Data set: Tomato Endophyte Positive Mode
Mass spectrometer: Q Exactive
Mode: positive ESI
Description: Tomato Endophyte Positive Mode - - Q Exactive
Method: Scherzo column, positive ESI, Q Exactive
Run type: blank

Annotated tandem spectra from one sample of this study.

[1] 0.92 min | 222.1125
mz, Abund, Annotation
91.0542, 44, C7H7+
107.0490, 7, C7H7O+
118.0412, 13, C8H6O+•
119.0491, 69, C8H7O+
135.0440, 41, C8H7O2+ (loss of C4H9NO)
163.0390, 18, C9H7O3+ (loss of C3H9N)
178.1226, 54, C11H16NO+ (loss of CO2)
198.9692, 3, 
222.1126, 100, C12H16NO3+ (precursor)
Annotation: The ion is C12H16NO3+. (p = 1.00)

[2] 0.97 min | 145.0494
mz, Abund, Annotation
71.0494, 25, C4H7O+ (loss of C2H2O3)
81.0336, 10, C5H5O+ (loss of CH2O2 + H2O)
85.0285, 9, C4H5O2+ (loss of C2H4O2)
97.0077, 5, 
99.0440, 100, C5H7O2+ (loss of CH2O2)
121.9661, 11, 
122.0192, 29, 
127.0390, 21, C6H7O3+ (loss of H2O)
145.0495, 19, C6H9O4+ (precursor)
Annotation: The ion is C6H9O4+. (p = 1.00)

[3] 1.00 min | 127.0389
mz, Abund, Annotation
71.0494, 10, C4H7O+ (loss of C2O2)
81.0336, 28, C5H5O+ (loss of CH2O2)
85.0285, 2, C4H5O2+ (loss of C2H2O)
99.0440, 14, C5H7O2+ (loss of CO)
109.0284, 42, C6H5O2+ (loss of H2O)
127.0390, 100, C6H7O3+ (precursor)
Annotation: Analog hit: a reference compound | Cc1cc(O)c(C)o1 | [M+H]+ | delta +13.9793 | +O -H2. 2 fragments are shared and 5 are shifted. So [M+H]+ of C6H6O3. Probably CH2 oxidized to a carbonyl; the site is not known. The formula is firmer than the structure. May be an in-source fragment of 2.

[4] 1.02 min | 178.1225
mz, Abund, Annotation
91.0542, 39, C7H7+ (loss of C4H9NO)
119.0491, 76, C8H7O+ (loss of C3H9N)
150.0550, 13, 
172.9411, 8, 
178.1226, 100, C11H16NO+ (precursor)
Annotation: The ion is C11H16NO+. (p = 1.00).
Possible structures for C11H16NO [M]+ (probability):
0.12 [(E)-2-(4-hydroxyphenyl)ethenyl]-trimethylazanium, C[N+](C)(C)C=Cc1ccc(O)cc1
0.10 trimethyl(phenacyl)azanium, C[N+](C)(C)CC(=O)c1ccccc1
0.06 trimethyl-(4-methylbenzoyl)azanium, Cc1ccc(C(=O)[N+](C)(C)C)cc1
0.05 (2-formylphenyl)methyl-trimethylazanium, C[N+](C)(C)Cc1ccccc1C=O
0.67 none of these

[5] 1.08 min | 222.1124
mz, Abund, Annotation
91.0542, 37, C7H7+
107.0493, 5, C7H7O+
118.0412, 13, C8H6O+•
119.0492, 63, C8H7O+
135.0440, 33, C8H7O2+ (loss of C4H9NO)
163.0390, 15, C9H7O3+ (loss of C3H9N)
178.1227, 51, C11H16NO+ (loss of CO2)
222.1126, 100, C12H16NO3+ (precursor)
Annotation: The ion is C12H16NO3+. (p = 1.00)

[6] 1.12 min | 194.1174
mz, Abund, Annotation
107.0491, 12, C7H7O+ (loss of C4H9NO)
135.0440, 96, C8H7O2+ (loss of C3H9N)
148.0756, 5, C9H10NO+ (loss of C2H6O)
194.1175, 100, C11H16NO2+ (precursor)
Annotation: The ion is C11H16NO2+. (p = 0.99)

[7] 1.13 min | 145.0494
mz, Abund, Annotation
71.0494, 25, C4H7O+ (loss of C2H2O3)
81.0336, 10, C5H5O+ (loss of CH2O2 + H2O)
85.0285, 11, C4H5O2+ (loss of C2H4O2)
99.0440, 100, C5H7O2+ (loss of CH2O2)
121.9661, 11, 
122.0192, 23, 
127.0390, 22, C6H7O3+ (loss of H2O)
145.0496, 18, C6H9O4+ (precursor)
Annotation: The ion is C6H9O4+. (p = 1.00)

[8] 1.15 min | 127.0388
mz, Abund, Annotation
71.0494, 12, C4H7O+ (loss of C2O2)
81.0336, 27, C5H5O+ (loss of CH2O2)
85.0285, 2, C4H5O2+ (loss of C2H2O)
99.0440, 14, C5H7O2+ (loss of CO)
109.0284, 43, C6H5O2+ (loss of H2O)
110.0239, 2, 
127.0389, 100, C6H7O3+ (precursor)
Annotation: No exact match. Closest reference: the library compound, Cc1cc(O)c(C)o1 ([M+H]+ 113.0597), shifted by +13.9793 (+O -H2). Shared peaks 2, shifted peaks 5. So [M+H]+ of C6H6O3. Probably CH2 oxidized to a carbonyl; the site is not known. The link is tentative. May be an in-source fragment of 7.

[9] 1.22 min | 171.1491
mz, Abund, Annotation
72.0809, 3, C4H10N+ (loss of C5H9NO)
79.0545, 5, C6H7+ (loss of C3H12N2O)
81.0575, 5, 
82.0652, 5, C5H8N+ (loss of C4H11NO)
94.0651, 3, C6H8N+ (loss of C3H11NO)
95.0855, 2, C7H11+ (loss of C2H8N2O)
96.0807, 22, C6H10N+ (loss of C3H9NO)
113.1072, 9, C6H13N2+ (loss of C3H6O)
114.0913, 7, C6H12NO+ (loss of C3H7N)
122.0964, 3, C8H12N+ (loss of CH7NO)
136.1121, 2, C9H14N+ (loss of H2O + NH3)
153.1387, 10, C9H17N2+ (loss of H2O)
154.1226, 26, C9H16NO+ (loss of NH3)
171.1492, 100, C9H19N2O+ (precursor)
Annotation: C9H19N2O+; most likely C9H18N2O as [M+H]+. No structure assigned. (p = 0.85)

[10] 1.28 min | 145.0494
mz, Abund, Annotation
71.0495, 25, C4H7O+ (loss of C2H2O3)
81.0337, 10, C5H5O+ (loss of CH2O2 + H2O)
85.0285, 11, C4H5O2+ (loss of C2H4O2)
99.0441, 100, C5H7O2+ (loss of CH2O2)
117.0699, 6, 
121.9661, 15, 
122.0192, 17, 
127.0390, 22, C6H7O3+ (loss of H2O)
128.9508, 9, 
130.9819, 4, 
145.0496, 17, C6H9O4+ (precursor)
Annotation: The ion is C6H9O4+. (p = 1.00)

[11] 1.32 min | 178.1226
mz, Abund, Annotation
88.0217, 3, 
91.0543, 41, C7H7+ (loss of C4H9NO)
95.0493, 4, C6H7O+ (loss of C5H9N)
119.0492, 75, C8H7O+ (loss of C3H9N)
122.0601, 4, C7H8NO+ (loss of C4H8)
150.0550, 23, 
172.9400, 7, 
172.9533, 4, 
173.0222, 5, 
178.1227, 100, C11H16NO+ (precursor)
Annotation: The ion is C11H16NO+. (p = 1.00).
Possible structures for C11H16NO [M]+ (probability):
0.12 [(E)-2-(4-hydroxyphenyl)ethenyl]-trimethylazanium, C[N+](C)(C)C=Cc1ccc(O)cc1
0.10 trimethyl(phenacyl)azanium, C[N+](C)(C)CC(=O)c1ccccc1
0.06 trimethyl-(4-methylbenzoyl)azanium, Cc1ccc(C(=O)[N+](C)(C)C)cc1
0.05 (2-formylphenyl)methyl-trimethylazanium, C[N+](C)(C)Cc1ccccc1C=O
0.67 none of these

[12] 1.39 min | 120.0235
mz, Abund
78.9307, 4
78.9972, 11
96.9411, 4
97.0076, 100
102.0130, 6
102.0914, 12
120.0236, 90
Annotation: Unknown.

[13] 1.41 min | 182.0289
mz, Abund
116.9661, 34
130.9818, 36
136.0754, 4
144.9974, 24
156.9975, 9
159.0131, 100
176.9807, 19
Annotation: Unassigned.

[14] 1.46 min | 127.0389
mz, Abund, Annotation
71.0494, 11, C4H7O+ (loss of C2O2)
81.0336, 31, C5H5O+ (loss of CH2O2)
85.0284, 2, C4H5O2+ (loss of C2H2O)
88.9684, 6, 
99.0440, 16, C5H7O2+ (loss of CO)
106.9791, 2, 
109.0284, 46, C6H5O2+ (loss of H2O)
110.0238, 2, 
116.9649, 2, 
127.0390, 100, C6H7O3+ (precursor)
Annotation: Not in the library, but it fragments like a known compound (Cc1cc(O)c(C)o1) offset by +13.9793 = +O -H2. (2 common, 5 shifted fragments) That gives C6H6O3 ([M+H]+). The link is tentative.

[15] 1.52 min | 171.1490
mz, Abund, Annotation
71.9296, 3, 
72.0447, 60, C3H6NO+ (loss of C6H13N)
83.0855, 17, C6H11+ (loss of C3H8N2O)
89.0710, 62, C3H9N2O+ (loss of C6H10)
96.0805, 8, C6H10N+ (loss of C3H9NO)
107.9505, 11, 
121.9501, 6, 
125.9608, 12, 
126.9553, 10, 
130.9665, 12, 
144.9659, 12, 
148.9771, 29, 
154.1226, 8, C9H16NO+ (loss of NH3)
171.1492, 100, C9H19N2O+ (precursor)
Annotation: C9H19N2O+; most likely C9H18N2O as [M+H]+. No structure assigned. (p = 0.93).
Possible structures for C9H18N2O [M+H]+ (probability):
0.26 3-Cyclohexyl-1,1-dimethylurea, CN(C)C(=O)NC1CCCCC1
0.74 none of these

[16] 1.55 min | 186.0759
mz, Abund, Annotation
84.0445, 49, C4H6NO+
84.9597, 12, 
85.0285, 64, C4H5O2+
96.0444, 12, C5H6NO+ (loss of C3H6O3)
98.0601, 24, C5H8NO+ (loss of C3H4O3)
112.0757, 10, C6H10NO+ (loss of C2H2O3)
114.0550, 97, C5H8NO2+ (loss of C3H4O2)
126.0549, 100, C6H8NO2+ (loss of C2H4O2)
127.0388, 9, C6H7O3+ (loss of C2H5NO)
138.0549, 27, C7H8NO2+ (loss of CH4O2)
140.0705, 18, C7H10NO2+ (loss of CH2O2)
144.0656, 38, C6H10NO3+ (loss of C2H2O)
168.0656, 12, C8H10NO3+ (loss of H2O)
186.0761, 57, C8H12NO4+ (precursor)
Annotation: The ion is C8H12NO4+. (p = 1.00)

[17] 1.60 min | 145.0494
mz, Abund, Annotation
71.0494, 27, C4H7O+ (loss of C2H2O3)
81.0336, 11, C5H5O+ (loss of CH2O2 + H2O)
85.0285, 10, C4H5O2+ (loss of C2H4O2)
99.0440, 100, C5H7O2+ (loss of CH2O2)
121.9661, 10, 
122.0192, 19, 
127.0389, 22, C6H7O3+ (loss of H2O)
130.9818, 8, 
145.0495, 18, C6H9O4+ (precursor)
Annotation: The ion is C6H9O4+. (p = 1.00)

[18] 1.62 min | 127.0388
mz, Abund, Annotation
71.0494, 12, C4H7O+ (loss of C2O2)
81.0336, 31, C5H5O+ (loss of CH2O2)
85.0283, 2, C4H5O2+ (loss of C2H2O)
99.0440, 15, C5H7O2+ (loss of CO)
109.0284, 48, C6H5O2+ (loss of H2O)
110.0237, 2, 
127.0390, 100, C6H7O3+ (precursor)
Annotation: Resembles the [M+H]+ spectrum of a known compound (Cc1cc(O)c(C)o1, m/z 113.0597); the precursor differs by +O -H2. 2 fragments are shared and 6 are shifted. Likely C6H6O3, observed as [M+H]+. Probably CH2 oxidized to a carbonyl; the site is not known. The link is tentative. May be an in-source fragment of 17.

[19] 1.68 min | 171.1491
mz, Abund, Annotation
72.0446, 23, C3H6NO+ (loss of C6H13N)
79.0544, 5, C6H7+ (loss of C3H12N2O)
83.0857, 5, C6H11+ (loss of C3H8N2O)
89.0710, 26, C3H9N2O+ (loss of C6H10)
96.0807, 16, C6H10N+ (loss of C3H9NO)
107.9503, 3, 
113.1070, 5, C6H13N2+ (loss of C3H6O)
114.0914, 3, C6H12NO+ (loss of C3H7N)
125.9610, 3, 
130.9664, 3, 
148.9772, 9, 
153.1384, 8, C9H17N2+ (loss of H2O)
154.1226, 16, C9H16NO+ (loss of NH3)
171.1492, 100, C9H19N2O+ (precursor)
Annotation: C9H19N2O+; most likely C9H18N2O as [M+H]+. No structure assigned. (p = 0.86).
Possible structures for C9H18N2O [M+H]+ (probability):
0.24 6-amino-N-cyclopropylhexanamide, NCCCCCC(=O)NC1CC1
0.05 2-(cyclohexyldiazenyl)propan-2-ol, CC(C)(O)N=NC1CCCCC1
0.71 none of these

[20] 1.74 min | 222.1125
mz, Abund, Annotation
91.0543, 43, C7H7+
107.0490, 6, C7H7O+
118.0413, 12, C8H6O+•
119.0492, 67, C8H7O+
135.0440, 34, C8H7O2+ (loss of C4H9NO)
163.0390, 14, C9H7O3+ (loss of C3H9N)
178.1227, 51, C11H16NO+ (loss of CO2)
222.1126, 100, C12H16NO3+ (precursor)
Annotation: The ion is C12H16NO3+. (p = 1.00)

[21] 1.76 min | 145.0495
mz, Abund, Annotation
71.0494, 27, C4H7O+ (loss of C2H2O3)
81.0336, 11, C5H5O+ (loss of CH2O2 + H2O)
85.0285, 9, C4H5O2+ (loss of C2H4O2)
97.0077, 4, 
99.0440, 100, C5H7O2+ (loss of CH2O2)
117.0699, 4, 
121.9661, 12, 
122.0192, 23, 
127.0389, 22, C6H7O3+ (loss of H2O)
145.0496, 18, C6H9O4+ (precursor)
Annotation: The ion is C6H9O4+. (p = 1.00)

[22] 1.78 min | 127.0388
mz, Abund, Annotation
71.0494, 10, C4H7O+ (loss of C2O2)
81.0336, 30, C5H5O+ (loss of CH2O2)
85.0284, 2, C4H5O2+ (loss of C2H2O)
99.0441, 16, C5H7O2+ (loss of CO)
109.0285, 48, C6H5O2+ (loss of H2O)
110.0238, 2, 
127.0390, 100, C6H7O3+ (precursor)
Annotation: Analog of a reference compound (Cc1cc(O)c(C)o1); mass difference +13.9793, +O -H2. (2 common, 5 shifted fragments) Likely C6H6O3, observed as [M+H]+. Probably CH2 oxidized to a carbonyl; the site is not known. Treat the relationship as a lead only. Co-elutes with 21, which gives this ion as a fragment: possibly formed in the source.

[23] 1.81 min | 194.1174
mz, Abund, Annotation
107.0491, 12, C7H7O+ (loss of C4H9NO)
131.9746, 4, 
135.0440, 92, C8H7O2+ (loss of C3H9N)
148.0757, 5, C9H10NO+ (loss of C2H6O)
184.9565, 6, 
188.9241, 4, 
194.1176, 100, C11H16NO2+ (precursor)
Annotation: The ion is C11H16NO2+. (p = 1.00)

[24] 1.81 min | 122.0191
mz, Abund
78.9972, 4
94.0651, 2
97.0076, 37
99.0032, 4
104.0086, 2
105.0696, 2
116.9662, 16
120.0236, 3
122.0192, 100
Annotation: Unknown.

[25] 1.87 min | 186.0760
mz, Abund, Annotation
84.0445, 42, C4H6NO+
84.9599, 9, 
85.0285, 56, C4H5O2+
98.0601, 26, C5H8NO+ (loss of C3H4O3)
112.0756, 11, C6H10NO+ (loss of C2H2O3)
114.0549, 100, C5H8NO2+ (loss of C3H4O2)
124.0390, 9, C6H6NO2+ (loss of C2H6O2)
126.0549, 80, C6H8NO2+ (loss of C2H4O2)
138.0550, 28, C7H8NO2+ (loss of CH4O2)
140.0704, 14, C7H10NO2+ (loss of CH2O2)
140.1067, 12, 
144.0655, 39, C6H10NO3+ (loss of C2H2O)
168.0655, 15, C8H10NO3+ (loss of H2O)
186.0762, 46, C8H12NO4+ (precursor)
Annotation: The ion is C8H12NO4+. (p = 1.00)

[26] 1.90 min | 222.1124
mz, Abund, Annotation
91.0542, 40, C7H7+
107.0491, 6, C7H7O+
118.0413, 11, C8H6O+•
119.0491, 64, C8H7O+
135.0440, 37, C8H7O2+ (loss of C4H9NO)
163.0390, 14, C9H7O3+ (loss of C3H9N)
178.1226, 50, C11H16NO+ (loss of CO2)
222.1125, 100, C12H16NO3+ (precursor)
Annotation: The ion is C12H16NO3+. (p = 1.00)

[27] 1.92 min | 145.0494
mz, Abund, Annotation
71.0494, 28, C4H7O+ (loss of C2H2O3)
81.0336, 11, C5H5O+ (loss of CH2O2 + H2O)
85.0285, 10, C4H5O2+ (loss of C2H4O2)
97.0076, 5, 
99.0440, 100, C5H7O2+ (loss of CH2O2)
117.0697, 4, 
121.9661, 13, 
122.0192, 32, 
127.0389, 23, C6H7O3+ (loss of H2O)
145.0495, 17, C6H9O4+ (precursor)
Annotation: The ion is C6H9O4+. (p = 1.00)

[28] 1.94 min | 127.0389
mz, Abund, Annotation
71.0494, 11, C4H7O+ (loss of C2O2)
81.0336, 31, C5H5O+ (loss of CH2O2)
85.0285, 2, C4H5O2+ (loss of C2H2O)
99.0440, 15, C5H7O2+ (loss of CO)
109.0284, 49, C6H5O2+ (loss of H2O)
110.0236, 3, 
127.0390, 100, C6H7O3+ (precursor)
Annotation: The ion is C6H7O3+. (p = 1.00)

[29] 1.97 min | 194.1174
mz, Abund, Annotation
107.0492, 12, C7H7O+ (loss of C4H9NO)
135.0440, 91, C8H7O2+ (loss of C3H9N)
148.0757, 5, C9H10NO+ (loss of C2H6O)
166.0864, 4, C9H12NO2+ (loss of C2H4)
184.9566, 7, 
194.1176, 100, C11H16NO2+ (precursor)
Annotation: The ion is C11H16NO2+. (p = 1.00)

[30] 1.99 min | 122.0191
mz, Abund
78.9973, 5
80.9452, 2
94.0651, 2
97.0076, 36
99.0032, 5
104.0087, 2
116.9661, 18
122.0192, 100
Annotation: Not annotated.
